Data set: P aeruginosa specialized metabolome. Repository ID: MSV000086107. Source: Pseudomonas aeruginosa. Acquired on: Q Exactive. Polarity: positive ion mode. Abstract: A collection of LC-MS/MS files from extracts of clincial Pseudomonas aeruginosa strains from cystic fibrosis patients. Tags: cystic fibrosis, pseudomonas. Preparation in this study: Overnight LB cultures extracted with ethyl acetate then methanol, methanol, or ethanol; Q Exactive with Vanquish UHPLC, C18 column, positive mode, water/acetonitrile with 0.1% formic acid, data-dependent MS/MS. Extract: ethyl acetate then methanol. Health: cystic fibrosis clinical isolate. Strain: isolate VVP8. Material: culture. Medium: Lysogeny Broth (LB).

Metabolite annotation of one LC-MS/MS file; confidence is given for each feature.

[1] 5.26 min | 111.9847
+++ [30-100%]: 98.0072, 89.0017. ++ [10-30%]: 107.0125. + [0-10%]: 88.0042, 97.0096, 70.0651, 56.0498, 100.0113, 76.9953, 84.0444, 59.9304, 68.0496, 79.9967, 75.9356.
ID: No confident match or formula.

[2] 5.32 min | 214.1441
+++ [30-100%]: 168.1383 [C10H18NO+], 214.1437 [C11H20NO3+ (precursor)], 126.1277 [C8H16N+], 172.1332 [C9H18NO2+]. ++ [10-30%]: 150.1278 [C10H16N+], 86.0963 [C5H12N+], 70.0653 [C4H8N+], 69.0699 [C5H9+]. + [0-10%]: 84.0808 [C5H10N+], 95.0858 [C7H11+], 109.1012 [C8H13+], 112.0755 [C6H10NO+].
ID: Ion C11H20NO3+, likely [M+H]+ of C11H19NO3; structure open. Likely class: Carboxylic acids and derivatives. Estimated probability 0.97.
Candidates for C11H19NO3 [M+H]+, with the chance of each: 4-methyl-2-[[(Z)-4-oxopent-2-en-2-yl]amino]pentanoic acid, CC(=O)C=C(C)NC(CC(C)C)C(=O)O: 0.30; CCC(C)C(NC(C)=CC(C)=O)C(=O)O (in silico): 0.03; other: 0.67

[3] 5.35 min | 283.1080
+++ [30-100%]: 283.1075 [C16H15N2O3+ (precursor)]. ++ [10-30%]: 130.0650 [C9H8N+], 227.1179 [C14H15N2O+], 255.1125 [C15H15N2O2+], 70.0651 [C4H8N+]. + [0-10%]: 209.1071 [C14H13N2+], 211.1224 [C14H15N2+], 237.1024 [C15H13N2O+], 146.0598 [C9H8NO+], 281.0918, 259.8946, 183.0923 [C12H11N2+], 72.0806.
ID: Composition C16H15N2O3+; not identified further. Estimated probability 0.99.

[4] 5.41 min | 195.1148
+++ [30-100%]: 195.1143 [C8H20O3P+ (precursor)]. ++ [10-30%]: 125.0362 [C3H10O3P+], 139.0522 [C4H12O3P+], 69.0699 [C5H9+], 89.0597. + [0-10%]: 153.0673 [C5H14O3P+], 121.0412, 57.0700 [C4H9+], 137.0957, 137.0362 [C4H10O3P+], 55.0544 [C4H7+], 177.1037, 71.0857 [C5H11+], 121.1008.
ID: Ion C8H20O3P+, likely [M+H]+ of C8H19O3P; structure open. Estimated probability 0.94.
Candidates for C8H19O3P [M+H]+, with the chance of each: Octylphosphonic acid, CCCCCCCCP(=O)(O)O: 0.26; other: 0.74

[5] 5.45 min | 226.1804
+++ [30-100%]: 226.1798 [C13H24NO2+ (precursor)], 180.1746 [C12H22N+], 83.0855 [C6H11+]. ++ [10-30%]: 81.0699 [C6H9+], 208.0589, 95.0855 [C7H11+], 163.1480 [C12H19+], 55.0545 [C4H7+], 180.0640, 69.0699 [C5H9+], 97.1011 [C7H13+], 107.0855 [C8H11+], 121.1012 [C9H13+], 57.0701 [C4H9+].
ID: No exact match. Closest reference: FA 13:1;O2 ([M+H-H2O]+ 227.1642), shifted by -0.9840 (+HN -O). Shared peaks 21, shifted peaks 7. That gives C13H24NO2+. Reads as O replaced by NH (such as acid to amide). The scaffold is a hypothesis.

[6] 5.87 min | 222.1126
+++ [30-100%]: 222.1118 [C12H16NO3+ (precursor)], 58.0654 [C3H8N+], 178.1226 [C11H16NO+], 119.0489 [C8H7O+], 91.0542 [C7H7+], 135.0441 [C8H7O2+]. ++ [10-30%]: 163.0392 [C9H7O3+], 118.0409 [C8H6O+•]. + [0-10%]: 59.0733, 107.0495 [C7H7O+], 153.9806, 63.9646, 52.0813.
ID: Composition C12H16NO3+; not identified further. Estimated probability 1.00.

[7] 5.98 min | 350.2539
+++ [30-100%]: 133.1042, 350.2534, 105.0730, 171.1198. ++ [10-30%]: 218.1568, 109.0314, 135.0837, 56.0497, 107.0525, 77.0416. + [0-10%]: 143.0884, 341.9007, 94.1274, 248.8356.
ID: No annotation.

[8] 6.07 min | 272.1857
+++ [30-100%]: 255.1588 [C14H23O4+], 195.1378 [C12H19O2+]. ++ [10-30%]: 254.2111, 109.1012 [C8H13+], 57.0701 [C4H9+], 139.0754 [C8H11O2+], 149.1327 [C11H17+], 151.1485 [C11H19+]. + [0-10%]: 167.1424 [C11H19O+], 95.0856 [C7H11+], 255.1873, 83.0855 [C6H11+], 135.1168 [C10H15+], 67.0542 [C5H7+].
ID: Composition C14H26NO4+; not identified further. Estimated probability 1.00.
